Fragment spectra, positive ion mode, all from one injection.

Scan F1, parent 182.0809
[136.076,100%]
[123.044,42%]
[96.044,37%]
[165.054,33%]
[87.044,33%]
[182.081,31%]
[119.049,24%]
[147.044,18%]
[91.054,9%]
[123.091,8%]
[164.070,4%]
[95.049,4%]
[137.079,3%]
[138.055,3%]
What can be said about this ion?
Level 3: C9H11NO3 | [M+H]+ | Tyrosine or isomer | NC(Cc1ccc(O)cc1)C(=O)O. (Organic acids and derivatives / Carboxylic acids and derivatives). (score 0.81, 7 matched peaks). Retention time: 0.3 min.
Annotated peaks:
91.054 C7H7+
95.049 C6H7O+
119.049 C8H7O+
123.044 C7H7O2+
136.076 C8H10NO+
147.044 C9H7O2+
165.054 C9H9O3+
182.081 C9H12NO3+ precursor

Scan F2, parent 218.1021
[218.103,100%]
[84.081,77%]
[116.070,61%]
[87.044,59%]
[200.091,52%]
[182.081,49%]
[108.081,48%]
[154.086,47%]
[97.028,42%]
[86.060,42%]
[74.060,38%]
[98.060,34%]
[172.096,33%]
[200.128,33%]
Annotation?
Ion C9H16NO5+, likely [M+H]+ of C9H15NO5; structure open. (p = 0.77). Retention time: 0.3 min.
Annotated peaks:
74.060 C3H8NO+
84.081 C5H10N+
86.060 C4H8NO+
87.044 C4H7O2+
97.028 C5H5O2+
98.060 C5H8NO+
108.081 C7H10N+
116.070 C5H10NO2+
154.086 C8H12NO2+
172.096 C8H14NO3+
182.081 C9H12NO3+
200.091 C9H14NO4+
218.103 C9H16NO5+ precursor

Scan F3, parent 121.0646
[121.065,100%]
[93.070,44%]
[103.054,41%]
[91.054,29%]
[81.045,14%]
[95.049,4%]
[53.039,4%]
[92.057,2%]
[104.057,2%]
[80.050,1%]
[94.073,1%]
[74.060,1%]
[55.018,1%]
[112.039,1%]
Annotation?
Composition C8H9O+; not identified further. Possibly formed in the source. (p = 1.00). Retention time: 0.4 min.
Annotated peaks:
53.039 C4H5+
91.054 C7H7+
93.070 C7H9+
95.049 C6H7O+
103.054 C8H7+
121.065 C8H9O+ precursor

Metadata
Species: Mus musculus
Acquired on: Q Exactive
Preparation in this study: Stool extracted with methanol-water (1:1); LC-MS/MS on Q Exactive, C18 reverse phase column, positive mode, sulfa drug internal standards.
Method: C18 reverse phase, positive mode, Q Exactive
Strain: C57BL/6N
Extract: methanol-water (1:1)
Latitude and longitude as deposited: 42.06 N, 87.67 W
Sleep: sleep deprivation
Material: stool
Time: surgery
Treatment: BBS (control)
Dataset: ONR Primary - Stool
Tags: sleep, GNPS, ONR, Stool, Metabolomics
